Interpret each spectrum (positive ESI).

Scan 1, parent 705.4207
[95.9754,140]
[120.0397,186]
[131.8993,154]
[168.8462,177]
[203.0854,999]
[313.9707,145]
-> No confident match or formula. RT 1728 s. Energy setting: 21.

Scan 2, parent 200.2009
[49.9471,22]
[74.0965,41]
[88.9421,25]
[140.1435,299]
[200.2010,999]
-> Composition C12H26NO+; not identified further. (p = 0.98). RT 1761 s. Energy setting: 21.

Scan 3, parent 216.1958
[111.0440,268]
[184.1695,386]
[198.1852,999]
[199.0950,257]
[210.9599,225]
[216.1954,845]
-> Ion C12H26NO2+, likely [M+H]+ of C12H25NO2; structure open. (p = 0.73). RT 1754 s. Energy setting: 21.
Ranked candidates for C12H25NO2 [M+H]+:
butoctamide, CCCCC(CC)CNC(=O)CC(C)O 11%
other 89%

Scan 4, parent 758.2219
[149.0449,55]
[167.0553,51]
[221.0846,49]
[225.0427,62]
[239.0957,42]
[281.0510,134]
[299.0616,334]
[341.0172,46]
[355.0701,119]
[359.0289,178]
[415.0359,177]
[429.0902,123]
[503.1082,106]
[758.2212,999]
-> Unassigned. RT 1726 s. Energy setting: 21.

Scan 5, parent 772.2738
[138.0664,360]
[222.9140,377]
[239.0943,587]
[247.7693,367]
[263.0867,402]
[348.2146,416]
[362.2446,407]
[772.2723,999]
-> No confident match or formula. RT 1737 s. Energy setting: 21.

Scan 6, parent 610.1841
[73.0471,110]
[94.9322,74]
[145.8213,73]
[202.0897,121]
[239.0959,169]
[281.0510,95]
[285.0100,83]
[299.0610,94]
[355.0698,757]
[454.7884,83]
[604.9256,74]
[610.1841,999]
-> No confident match or formula. RT 1727 s. Energy setting: 21.

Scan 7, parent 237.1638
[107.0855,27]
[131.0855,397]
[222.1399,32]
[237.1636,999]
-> Composition C18H21+; not identified further. (p = 0.99). RT 1744 s. Energy setting: 21.

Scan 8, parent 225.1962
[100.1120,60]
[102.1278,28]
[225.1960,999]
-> Dicyclohexylurea, O=C(NC1CCCCC1)NC1CCCCC1; C13H24N2O, [M+H]+. No standard was run. Class: Organic carbonic acids and derivatives. (p = 0.92). RT 1769 s. Energy setting: 21.
Ranked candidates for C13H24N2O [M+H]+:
Dicyclohexylurea, O=C(NC1CCCCC1)NC1CCCCC1 92%
other 8%

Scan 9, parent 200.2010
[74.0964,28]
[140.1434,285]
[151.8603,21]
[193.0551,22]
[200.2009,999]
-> Composition C12H26NO+; not identified further. (p = 0.98). RT 1771 s. Energy setting: 21.

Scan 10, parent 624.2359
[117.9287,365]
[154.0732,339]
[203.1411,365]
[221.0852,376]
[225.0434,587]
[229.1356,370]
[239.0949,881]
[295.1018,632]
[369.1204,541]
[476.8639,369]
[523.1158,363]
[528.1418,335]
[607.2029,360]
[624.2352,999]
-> Not annotated. RT 1780 s. Energy setting: 21.

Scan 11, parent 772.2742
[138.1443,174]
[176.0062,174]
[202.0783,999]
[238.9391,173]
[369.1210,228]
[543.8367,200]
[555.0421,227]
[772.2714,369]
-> Unknown. RT 1759 s. Energy setting: 21.

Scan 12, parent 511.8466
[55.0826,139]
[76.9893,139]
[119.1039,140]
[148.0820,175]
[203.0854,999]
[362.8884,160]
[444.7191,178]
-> Not annotated. RT 1756 s. Energy setting: 21.

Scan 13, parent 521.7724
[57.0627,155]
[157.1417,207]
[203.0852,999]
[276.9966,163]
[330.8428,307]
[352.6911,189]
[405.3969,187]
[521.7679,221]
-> No confident match or formula. RT 1768 s. Energy setting: 21.

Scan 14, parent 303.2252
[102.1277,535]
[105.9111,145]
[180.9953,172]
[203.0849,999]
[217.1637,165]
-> Unassigned. RT 1743 s. Energy setting: 21.

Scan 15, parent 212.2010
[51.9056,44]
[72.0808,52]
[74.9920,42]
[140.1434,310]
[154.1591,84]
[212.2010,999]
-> Composition C13H26NO+; not identified further. (p = 0.98). RT 1773 s. Energy setting: 21.

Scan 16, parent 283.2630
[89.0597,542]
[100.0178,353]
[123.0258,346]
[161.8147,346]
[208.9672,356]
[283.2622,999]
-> Unknown. RT 1755 s. Energy setting: 21.

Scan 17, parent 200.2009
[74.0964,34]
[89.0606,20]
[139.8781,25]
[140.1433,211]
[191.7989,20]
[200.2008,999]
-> Composition C12H26NO+; not identified further. (p = 0.98). RT 1733 s. Energy setting: 21.

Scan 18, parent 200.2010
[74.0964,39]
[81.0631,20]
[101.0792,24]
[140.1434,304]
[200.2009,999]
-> Composition C12H26NO+; not identified further. (p = 0.98). RT 1780 s. Energy setting: 21.

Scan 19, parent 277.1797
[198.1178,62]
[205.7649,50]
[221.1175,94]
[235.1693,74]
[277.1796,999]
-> Composition C17H25O3+; not identified further. (p = 0.94). RT 1743 s. Energy setting: 21.

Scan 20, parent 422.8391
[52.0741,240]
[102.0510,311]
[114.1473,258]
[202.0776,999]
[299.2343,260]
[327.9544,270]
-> Unknown. RT 1772 s. Energy setting: 21.

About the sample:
Species: Homo sapiens; human cytomegalovirus
Acquired on: Thermo Orbitrap Exploris 240
Time: 72 hours post infection
Dose: 100 ug/mL
Treatment: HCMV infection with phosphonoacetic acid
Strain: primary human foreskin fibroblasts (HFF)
Material: cultured primary fibroblast cells
Method: positive mode, reversed phase C18
Dataset: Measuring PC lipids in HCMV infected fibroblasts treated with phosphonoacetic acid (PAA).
